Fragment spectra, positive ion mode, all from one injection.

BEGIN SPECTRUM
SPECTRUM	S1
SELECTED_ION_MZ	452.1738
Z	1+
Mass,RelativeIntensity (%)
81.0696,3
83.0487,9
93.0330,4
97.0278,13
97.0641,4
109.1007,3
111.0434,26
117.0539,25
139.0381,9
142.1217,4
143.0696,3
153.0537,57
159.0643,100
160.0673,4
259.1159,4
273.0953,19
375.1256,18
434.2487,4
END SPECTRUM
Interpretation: Likely formula C18H26O12 ([M+NH4]+, ion C18H30NO12+). (p = 0.99). RT 7.4 min.
Assigned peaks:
- 375.1256 C16H23O10+
- 273.0953 C12H17O7+
- 159.0643 C7H11O4+
- 153.0537 C8H9O3+
- 139.0381 C7H7O3+
- 117.0539 C5H9O3+
- 111.0434 C6H7O2+
- 97.0278 C5H5O2+
- 83.0487 C5H7O+
Candidates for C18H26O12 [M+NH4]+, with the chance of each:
- 28% [(2S,3R,4R,5R)-2,3,4,5,6-pentaacetyloxyhexyl] acetate, CC(=O)OCC(OC(C)=O)C(OC(C)=O)C(OC(C)=O)C(COC(C)=O)OC(C)=O
- 7% [2,3,4-triacetyloxy-2,3-bis(acetyloxymethyl)butyl] acetate, CC(=O)OCC(COC(C)=O)(OC(C)=O)C(COC(C)=O)(COC(C)=O)OC(C)=O
- 65% something else

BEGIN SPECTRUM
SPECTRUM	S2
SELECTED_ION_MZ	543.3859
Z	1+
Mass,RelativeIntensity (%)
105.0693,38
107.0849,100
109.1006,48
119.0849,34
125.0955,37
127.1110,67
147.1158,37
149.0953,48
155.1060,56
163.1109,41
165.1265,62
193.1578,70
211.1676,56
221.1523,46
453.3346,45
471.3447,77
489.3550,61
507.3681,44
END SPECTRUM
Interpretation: Likely formula C30H54O8 ([M+H]+, ion C30H55O8+). (p = 0.91). RT 7.4 min.
Assigned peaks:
- 489.3550 C30H49O5+
- 471.3447 C30H47O4+
- 453.3346 C30H45O3+
- 221.1523 C14H21O2+
- 211.1676 C13H23O2+
- 193.1578 C13H21O+
- 165.1265 C11H17O+
- 163.1109 C11H15O+
- 155.1060 C9H15O2+
- 149.0953 C10H13O+
- 147.1158 C11H15+
- 127.1110 C8H15O+
- 125.0955 C8H13O+
- 119.0849 C9H11+
- 109.1006 C8H13+
- 107.0849 C8H11+
- 105.0693 C8H9+

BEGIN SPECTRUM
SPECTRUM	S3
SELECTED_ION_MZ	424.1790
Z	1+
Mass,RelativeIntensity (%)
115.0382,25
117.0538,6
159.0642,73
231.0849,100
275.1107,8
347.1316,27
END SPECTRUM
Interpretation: Likely formula C17H26O11 ([M+NH4]+, ion C17H30NO11+). Likely class: Carboxylic acids and derivatives. (p = 0.99). RT 7.4 min.
Assigned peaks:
- 347.1316 C15H23O9+
- 275.1107 C12H19O7+
- 231.0849 C10H15O6+
- 159.0642 C7H11O4+
- 117.0538 C5H9O3+
- 115.0382 C5H7O3+

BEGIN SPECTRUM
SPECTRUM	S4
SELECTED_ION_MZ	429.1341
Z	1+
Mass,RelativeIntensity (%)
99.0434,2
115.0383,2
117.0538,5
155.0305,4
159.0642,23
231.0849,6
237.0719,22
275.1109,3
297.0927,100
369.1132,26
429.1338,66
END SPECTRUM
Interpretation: Likely formula C17H26O11 ([M+Na]+, ion C17H26NaO11+). (p = 0.99). RT 7.4 min.
Assigned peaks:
- 429.1338 C17H26NaO11+ precursor
- 369.1132 C15H22NaO9+
- 297.0927 C12H18NaO7+
- 237.0719 C10H14NaO5+
- 231.0849 C10H15O6+
- 159.0642 C7H11O4+
- 155.0305 C5H8NaO4+
- 117.0538 C5H9O3+

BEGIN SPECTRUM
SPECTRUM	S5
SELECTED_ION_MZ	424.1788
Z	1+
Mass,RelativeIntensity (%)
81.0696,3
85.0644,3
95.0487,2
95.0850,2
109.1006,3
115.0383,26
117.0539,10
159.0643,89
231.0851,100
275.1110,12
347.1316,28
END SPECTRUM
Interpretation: Likely formula C17H26O11 ([M+NH4]+, ion C17H30NO11+). (p = 0.98). RT 7.5 min.
Assigned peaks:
- 347.1316 C15H23O9+
- 275.1110 C12H19O7+
- 231.0851 C10H15O6+
- 159.0643 C7H11O4+
- 117.0539 C5H9O3+
- 115.0383 C5H7O3+

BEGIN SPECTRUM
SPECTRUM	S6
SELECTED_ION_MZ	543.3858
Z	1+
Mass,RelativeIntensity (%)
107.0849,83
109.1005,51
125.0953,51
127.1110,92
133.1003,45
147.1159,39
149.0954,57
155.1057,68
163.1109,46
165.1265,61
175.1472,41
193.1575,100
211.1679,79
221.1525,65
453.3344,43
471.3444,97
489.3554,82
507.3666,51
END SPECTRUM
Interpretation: Likely formula C30H54O8 ([M+H]+, ion C30H55O8+). (p = 0.92). RT 7.5 min.
Assigned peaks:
- 489.3554 C30H49O5+
- 471.3444 C30H47O4+
- 453.3344 C30H45O3+
- 221.1525 C14H21O2+
- 211.1679 C13H23O2+
- 193.1575 C13H21O+
- 175.1472 C13H19+
- 165.1265 C11H17O+
- 163.1109 C11H15O+
- 155.1057 C9H15O2+
- 149.0954 C10H13O+
- 147.1159 C11H15+
- 133.1003 C10H13+
- 127.1110 C8H15O+
- 125.0953 C8H13O+
- 109.1005 C8H13+
- 107.0849 C8H11+

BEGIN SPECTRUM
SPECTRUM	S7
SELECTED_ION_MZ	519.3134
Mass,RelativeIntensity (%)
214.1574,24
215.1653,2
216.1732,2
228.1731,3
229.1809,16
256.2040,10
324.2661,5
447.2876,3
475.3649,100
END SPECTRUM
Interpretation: No confident match or formula. RT 7.5 min.

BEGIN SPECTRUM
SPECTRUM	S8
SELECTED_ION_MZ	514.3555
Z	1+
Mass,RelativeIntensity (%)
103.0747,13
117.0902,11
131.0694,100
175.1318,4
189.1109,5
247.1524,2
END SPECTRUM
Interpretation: Likely formula C24H48O10 ([M+NH4]+, ion C24H52NO10+). Likely class: Organooxygen compounds. (p = 0.98). RT 7.6 min.
Assigned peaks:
- 189.1109 C9H17O4+
- 175.1318 C9H19O3+
- 131.0694 C6H11O3+
- 117.0902 C6H13O2+
- 103.0747 C5H11O2+
Candidates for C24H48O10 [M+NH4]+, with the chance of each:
- 13% CC(O)COC(C)COC(C)COC(C)COC(C)COC(C)COC(C)COC(C)C(=O)O (in silico)
- 10% CC(O)COC(C)COC(C)COC(C)COC(C)COC(C)COC(C)COCCC(=O)O
- 4% CC(O)COC(C)COC(C)COC(C)C(=O)OC(C)COC(C)COC(C)COC(C)CO
- 73% something else

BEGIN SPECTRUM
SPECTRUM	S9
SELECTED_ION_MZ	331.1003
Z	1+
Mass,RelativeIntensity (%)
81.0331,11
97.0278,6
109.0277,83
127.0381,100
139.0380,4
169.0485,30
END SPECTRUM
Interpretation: Ion formula C14H19O9+; adduct and structure open. Likely class: Carboxylic acids and derivatives. (p = 1.00). RT 7.6 min.
Assigned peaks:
- 169.0485 C8H9O4+
- 139.0380 C7H7O3+
- 127.0381 C6H7O3+
- 109.0277 C6H5O2+
- 97.0278 C5H5O2+
- 81.0331 C5H5O+
Candidates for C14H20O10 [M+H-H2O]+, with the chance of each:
- 18% CC(=O)OCC1OC(O)C(OC(C)=O)C(OC(C)=O)C1OC(C)=O
- 82% something else

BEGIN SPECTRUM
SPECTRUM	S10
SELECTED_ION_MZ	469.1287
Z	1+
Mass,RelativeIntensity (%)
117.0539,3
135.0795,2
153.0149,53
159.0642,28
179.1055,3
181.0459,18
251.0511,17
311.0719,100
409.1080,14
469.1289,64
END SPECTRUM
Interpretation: Likely formula C19H26O12 ([M+Na]+, ion C19H26NaO12+). Likely class: Carboxylic acids and derivatives. (p = 0.99). RT 7.6 min.
Assigned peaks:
- 469.1289 C19H26NaO12+ precursor
- 409.1080 C17H22NaO10+
- 311.0719 C12H16NaO8+
- 251.0511 C10H12NaO6+
- 181.0459 C7H10NaO4+
- 159.0642 C7H11O4+
- 153.0149 C5H6NaO4+

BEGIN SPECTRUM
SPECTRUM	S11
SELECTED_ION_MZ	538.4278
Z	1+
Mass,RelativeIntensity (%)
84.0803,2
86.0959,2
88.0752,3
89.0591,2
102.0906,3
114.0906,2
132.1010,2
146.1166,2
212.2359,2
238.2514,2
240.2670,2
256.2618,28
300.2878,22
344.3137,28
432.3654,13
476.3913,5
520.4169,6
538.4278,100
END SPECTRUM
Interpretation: Ion formula probably C28H60NO8+. (p = 0.69). RT 7.6 min.
Assigned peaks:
- 538.4278 C28H60NO8+ precursor
- 520.4169 C28H58NO7+
- 476.3913 C26H54NO6+
- 432.3654 C24H50NO5+
- 344.3137 C20H42NO3+
- 300.2878 C18H38NO2+
- 256.2618 C16H34NO+
- 240.2670 C16H34N+
- 238.2514 C16H32N+
- 212.2359 C14H30N+
- 146.1166 C7H16NO2+
- 132.1010 C6H14NO2+
- 114.0906 C6H12NO+
- 102.0906 C5H12NO+
- 88.0752 C4H10NO+
- 86.0959 C5H12N+
- 84.0803 C5H10N+
Candidates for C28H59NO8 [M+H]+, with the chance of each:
- 20% CCCCCCCCCCCCN(CCOCCOCCOCCO)CCOCCOCCOCCO
- 6% CCCCCCCCCCCCN(CCOCCO)CCOCCOCCOCCOCCOCCO (in silico)
- 74% something else

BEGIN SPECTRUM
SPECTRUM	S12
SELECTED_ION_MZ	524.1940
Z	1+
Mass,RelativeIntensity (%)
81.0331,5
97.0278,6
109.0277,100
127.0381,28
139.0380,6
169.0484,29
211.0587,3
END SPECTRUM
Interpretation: Ion formula C21H34NO14+; adduct and structure open. Likely class: Carboxylic acids and derivatives. (p = 1.00). RT 7.7 min.
Assigned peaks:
- 169.0484 C8H9O4+
- 139.0380 C7H7O3+
- 127.0381 C6H7O3+
- 109.0277 C6H5O2+
- 97.0278 C5H5O2+
- 81.0331 C5H5O+

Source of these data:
Source given for the study: environmental samples
Instrument: Q Exactive
Preparation in this study: Seawater DOM extracted by PPL solid-phase extraction; aerosol samples collected on filters; LC-MS/MS on Q Exactive; 10 uL injection for DOM.
Bloom: 2
Setting: BEAST 2018 mesocosm experiment
Material: sea spray aerosol
Time: time point A
Dataset: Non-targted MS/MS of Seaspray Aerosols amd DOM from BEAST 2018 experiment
Tags: DOM, Seaspray, Aerosol
